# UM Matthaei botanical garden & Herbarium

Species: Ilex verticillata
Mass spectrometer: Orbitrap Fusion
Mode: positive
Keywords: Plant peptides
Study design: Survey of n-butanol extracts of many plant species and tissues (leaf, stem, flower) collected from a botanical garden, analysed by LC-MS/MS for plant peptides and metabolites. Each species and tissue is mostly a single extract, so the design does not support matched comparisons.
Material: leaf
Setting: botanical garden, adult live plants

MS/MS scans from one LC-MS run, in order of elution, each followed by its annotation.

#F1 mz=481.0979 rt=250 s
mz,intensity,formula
57.0342,3,
66.0501,2,
70.0294,4,
74.0536,2,
85.0288,8,C4H5O2+
103.0394,2,
123.0439,12,C7H7O2+
137.0598,5,C8H9O2+
147.0438,2,
149.0233,14,C8H5O3+
153.0181,73,C7H5O4+
153.0543,7,C8H9O3+
167.0336,4,C8H7O4+
179.0334,4,C9H7O4+
195.0286,33,C9H7O5+
201.0905,12,C13H13O2+
220.1778,5,
231.0649,12,C13H11O4+
233.1169,21,C14H17O3+
259.0596,86,C14H11O5+
276.1232,4,
287.0542,42,C15H11O6+ (loss of C6H10O7)
302.1373,11,
305.0651,100,C15H13O7+ (loss of C6H8O6)
315.0505,3,
319.0446,5,C15H11O8+ (loss of C6H10O5)
319.1645,24,
334.8383,4,
334.8732,3,
334.9103,2,
373.2113,3,
-> C21H21O13+; most likely C21H20O13 as [M+H]+. No structure assigned. Class: Flavonoids.

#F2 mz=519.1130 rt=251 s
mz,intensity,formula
123.0441,8,C7H7O2+
137.0596,11,C8H9O2+
142.8325,2,
147.0447,3,
191.0335,100,C10H7O4+
201.7767,2,
203.0341,15,C11H7O4+
233.1187,3,
293.1424,3,
299.0607,4,C9H15O11+
311.1518,6,
325.0698,12,C18H13O6+ (loss of C6H10O7)
343.0807,44,C18H15O7+ (loss of C6H8O6)
347.1270,3,
353.1637,8,
473.2047,6,
519.1143,11,C24H23O13+ precursor
-> C24H23O13+; most likely C24H22O13 as [M+H]+. No structure assigned. Class: Flavonoids.

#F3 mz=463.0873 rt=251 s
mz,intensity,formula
82.9060,4,
85.0288,14,C4H5O2+
103.0393,8,C4H7O3+
123.0441,10,C7H7O2+
131.0346,5,C5H7O4+
149.0232,16,C8H5O3+
149.8352,4,
153.0181,87,C7H5O4+
163.0384,5,C9H7O3+
167.0347,7,C8H7O4+
195.0283,25,C9H7O5+
231.0655,18,C13H11O4+
259.0597,100,C14H11O5+
274.9277,4,
287.0543,43,C15H11O6+ (loss of C6H8O6)
299.0538,8,C16H11O6+ (loss of C5H8O6)
305.0657,41,C15H13O7+ (loss of C6H6O5)
315.0481,10,
333.3507,4,
334.8456,7,
334.8811,7,
-> Ion formula C21H19O12+; adduct and structure open. Class: Flavonoids.

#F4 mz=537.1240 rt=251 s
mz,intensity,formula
85.0288,4,C4H5O2+
123.0441,11,C7H7O2+
137.0595,4,
141.0180,2,
147.0437,3,
159.0287,2,
165.0543,4,
191.0336,100,C10H7O4+
203.0336,26,C11H7O4+
325.0701,26,C18H13O6+
343.0807,86,C18H15O7+ (loss of C6H10O7)
371.0751,2,
483.0919,2,
501.1021,3,
519.1119,5,C24H23O13+ (loss of H2O)
537.1163,2,
-> C24H25O14+; most likely C24H24O14 as [M+H]+. No structure assigned.

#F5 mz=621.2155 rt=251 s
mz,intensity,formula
72.9847,1,
93.1271,2,
185.0415,3,C6H10NaO5+
201.0366,4,C6H10NaO6+
203.0523,17,C6H12NaO6+
232.0704,20,C11H13NaO4+•
233.0782,10,C11H14NaO4+
249.0726,2,C11H14NaO5+
381.1126,2,
411.1390,14,
441.1467,3,
459.1619,2,C22H28NaO9+ (loss of C6H10O5)
473.0948,2,C19H21O14+ (loss of C9H17Na)
621.2143,100,C28H38NaO14+ precursor
-> C28H38NaO14+; most likely C28H38O14 as [M+Na]+. No structure assigned.
Structure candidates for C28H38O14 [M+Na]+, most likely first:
COc1cc(C(OC2OC(CO)C(O)C(O)C2O)C(CO)Oc2c(OC)cc(C=CCO)cc2OC)cc(OC)c1O, p=49%
COc1cc(C(O)C(COC2OC(CO)C(O)C(O)C2O)Oc2c(OC)cc(CC=CO)cc2OC)cc(OC)c1O, p=10%
COc1cc(C(O)C(COC2C(O)OC(CO)C(O)C2O)Oc2c(OC)cc(C=CCO)cc2OC)cc(OC)c1O, p=4%
not listed, p=37%

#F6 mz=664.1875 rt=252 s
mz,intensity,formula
123.0442,10,C7H7O2+
165.0544,3,
191.0336,35,C10H7O4+
203.0335,2,
301.0702,100,C16H13O6+
313.0701,6,C17H13O6+
325.0691,4,
343.0804,43,C18H15O7+
435.1073,19,C24H19O8+
453.1183,10,C24H21O9+
-> C30H34NO16+; most likely C30H30O16 as [M+NH4]+. No structure assigned.

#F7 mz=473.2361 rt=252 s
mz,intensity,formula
166.1588,2,
195.0990,98,C9H16NaO3+
201.0368,30,C6H10NaO6+
203.0527,8,C6H12NaO6+
275.1615,14,C15H24NaO3+ (loss of C6H14O7)
277.1768,11,C15H26NaO3+ (loss of C6H12O7)
293.1711,5,C15H26NaO4+ (loss of C6H12O6)
295.1888,3,
313.1251,7,C13H22NaO7+ (loss of C8H16O3)
339.1420,2,
397.1840,3,
455.2238,10,C21H36NaO9+ (loss of H2O)
473.2363,100,C21H38NaO10+ precursor
-> C21H38NaO10+; most likely C21H38O10 as [M+Na]+. No structure assigned.

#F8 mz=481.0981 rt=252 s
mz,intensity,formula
70.0293,3,
85.0290,8,C4H5O2+
103.0395,5,C4H7O3+
117.9383,2,
123.0440,15,C7H7O2+
127.0394,3,
131.0343,3,
137.0593,7,C8H9O2+
137.0740,2,
147.0443,3,
149.0232,15,C8H5O3+
153.0180,86,C7H5O4+
153.0541,7,C8H9O3+
159.0295,3,
167.0335,5,C8H7O4+
168.1474,3,
179.0341,3,
195.0289,25,C9H7O5+
201.0909,21,C13H13O2+
225.0570,3,
229.1429,2,
231.0647,14,C13H11O4+
233.1167,38,C14H17O3+
259.0598,97,C14H11O5+
276.1236,6,
287.0547,47,C15H11O6+ (loss of C6H10O7)
302.1374,16,
305.0651,100,C15H13O7+ (loss of C6H8O6)
315.0496,3,
319.0432,3,
319.1646,27,
-> C21H21O13+; most likely C21H20O13 as [M+H]+. No structure assigned. Class: Flavonoids.

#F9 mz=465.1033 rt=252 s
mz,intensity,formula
69.0342,2,
85.0289,12,C4H5O2+
97.0287,3,
103.0392,3,
107.0494,9,C7H7O+
127.0387,4,
145.0495,3,
149.0233,12,C8H5O3+
153.0180,37,C7H5O4+
159.0283,2,
195.0287,8,C9H7O5+
215.0699,10,C13H11O3+
243.0648,58,C14H11O4+
271.0596,25,C15H11O5+ (loss of C6H10O7)
289.0702,57,C15H13O6+ (loss of C6H8O6)
303.0495,100,C15H11O7+ (loss of C6H10O5)
-> Ion formula C21H21O12+; adduct and structure open. Class: Flavonoids.

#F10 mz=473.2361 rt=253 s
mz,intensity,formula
195.0990,90,C9H16NaO3+
201.0366,28,C6H10NaO6+
203.0525,7,C6H12NaO6+
275.1610,10,C15H24NaO3+ (loss of C6H14O7)
277.1774,9,C15H26NaO3+ (loss of C6H12O7)
293.1715,5,C15H26NaO4+ (loss of C6H12O6)
313.1251,7,C13H22NaO7+ (loss of C8H16O3)
339.1400,5,C15H24NaO7+ (loss of C6H14O3)
397.1855,3,
455.2227,7,
473.2369,100,C21H38NaO10+ precursor
-> C21H38NaO10+; most likely C21H38O10 as [M+Na]+. No structure assigned.

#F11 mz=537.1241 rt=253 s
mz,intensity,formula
85.0289,5,C4H5O2+
123.0443,11,C7H7O2+
137.0595,7,C8H9O2+
151.0389,3,
159.0284,2,
165.0546,4,
191.0336,100,C10H7O4+
203.0335,25,C11H7O4+
205.0856,3,
325.0701,25,C18H13O6+
343.0808,93,C18H15O7+ (loss of C6H10O7)
501.1009,3,
519.1134,4,C24H23O13+ (loss of H2O)
-> C24H25O14+; most likely C24H24O14 as [M+H]+. No structure assigned.

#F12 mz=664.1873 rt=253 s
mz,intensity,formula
123.0441,10,C7H7O2+
159.0289,3,
165.0547,4,C9H9O3+
191.0336,34,C10H7O4+
203.0332,3,
301.0702,100,C16H13O6+
313.0695,4,C17H13O6+
325.0697,4,C18H13O6+
343.0807,43,C18H15O7+
435.1075,22,C24H19O8+
453.1167,10,C24H21O9+
593.1279,2,
-> C30H34NO16+; most likely C30H30O16 as [M+NH4]+. No structure assigned.

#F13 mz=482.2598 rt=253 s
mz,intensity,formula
71.0498,7,C4H7O+
73.0289,15,C3H5O2+
85.0289,23,C4H5O2+
93.0703,5,C7H9+
97.0287,16,C5H5O2+
107.0855,5,C8H11+
115.0390,18,C5H7O3+
119.0854,5,C9H11+
125.1329,5,C9H17+
127.0388,17,C6H7O3+
133.0495,28,C5H9O4+
135.1166,17,C10H15+
145.0494,27,C6H9O4+
149.0226,4,C8H5O3+
153.0178,19,C7H5O4+
153.1272,100,C10H17O+
154.0213,10,
163.0598,19,C6H11O5+
165.1271,5,C11H17O+
173.0956,5,C12H13O+
195.0289,7,C9H7O5+
207.1369,4,
241.0700,7,C11H13O6+
259.0592,12,C14H11O5+
259.0825,7,C11H15O7+
260.0628,24,
285.1693,6,C15H25O5+ (loss of C6H15NO6)
288.0573,16,C7H14NO11+ (loss of C14H26)
295.1019,9,C11H19O9+ (loss of C10H21NO2)
297.1699,9,
305.0644,9,
306.0692,24,
315.1794,17,C16H27O6+ (loss of C5H13NO5)
333.1906,8,C16H29O7+ (loss of C5H11NO4)
334.7967,5,
334.8294,5,
-> C21H40NO11+; most likely C21H36O11 as [M+NH4]+. No structure assigned.

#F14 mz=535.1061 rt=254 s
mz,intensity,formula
137.0594,1,
151.0000,8,C5H4NaO4+
155.0315,1,
181.0105,11,C6H6NaO5+
311.0533,1,
327.0469,22,C15H12NaO7+
334.8721,1,
457.0731,1,
485.0683,41,
503.0808,9,C21H20NaO13+ (loss of CH4O)
503.2086,2,
517.0946,9,C22H22NaO13+ (loss of H2O)
535.1052,100,C22H24NaO14+ precursor
-> C22H24NaO14+; most likely C22H24O14 as [M+Na]+. No structure assigned.

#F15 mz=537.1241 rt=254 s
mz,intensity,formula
85.0289,6,C4H5O2+
123.0441,11,C7H7O2+
137.0596,7,C8H9O2+
151.0386,3,
159.0286,3,
165.0546,3,
191.0336,100,C10H7O4+
203.0335,23,C11H7O4+
325.0701,24,C18H13O6+
343.0807,95,C18H15O7+ (loss of C6H10O7)
353.0655,3,
483.0908,2,
487.0726,3,
501.1031,2,
519.1135,5,C24H23O13+ (loss of H2O)
-> C24H25O14+; most likely C24H24O14 as [M+H]+. No structure assigned.

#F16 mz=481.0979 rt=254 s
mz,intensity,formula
57.0343,2,
85.0289,8,C4H5O2+
103.0392,3,
123.0441,13,C7H7O2+
137.0597,5,C8H9O2+
149.0233,19,C8H5O3+
151.0383,2,
153.0181,72,C7H5O4+
153.0547,3,
159.0285,3,
167.0335,5,C8H7O4+
179.0338,4,
195.0287,29,C9H7O5+
231.0650,14,C13H11O4+
259.0598,100,C14H11O5+
287.0546,50,C15H11O6+ (loss of C6H10O7)
305.0652,98,C15H13O7+ (loss of C6H8O6)
315.0486,2,
319.0442,3,
-> C21H21O13+; most likely C21H20O13 as [M+H]+. No structure assigned. Class: Flavonoids.

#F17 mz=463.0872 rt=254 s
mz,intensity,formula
85.0289,10,C4H5O2+
103.0393,5,C4H7O3+
123.0441,13,C7H7O2+
127.0389,2,
131.0339,5,C5H7O4+
149.0229,11,C8H5O3+
153.0181,91,C7H5O4+
161.0439,2,
167.0337,3,
179.0337,4,C9H7O4+
191.0336,3,
195.0286,27,C9H7O5+
203.0342,3,
231.0651,14,C13H11O4+
259.0598,100,C14H11O5+
273.0391,4,
287.0546,49,C15H11O6+ (loss of C6H8O6)
299.0529,6,
305.0653,80,C15H13O7+ (loss of C6H6O5)
315.0493,11,C16H11O7+ (loss of C5H8O5)
327.0514,2,
343.0463,2,
417.0820,5,C20H17O10+ (loss of CH2O2)
427.0654,3,
445.0726,2,
-> Ion formula C21H19O12+; adduct and structure open. Class: Flavonoids.

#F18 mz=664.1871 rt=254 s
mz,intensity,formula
123.0441,9,C7H7O2+
159.0285,2,
165.0551,3,
191.0337,28,C10H7O4+
203.0340,3,
301.0703,100,C16H13O6+
313.0701,4,C17H13O6+
325.0701,4,
343.0393,3,
343.0810,48,C18H15O7+
435.1070,20,C24H19O8+
453.1177,11,C24H21O9+
543.1000,2,
637.6014,2,
-> C30H34NO16+; most likely C30H30O16 as [M+NH4]+. No structure assigned.
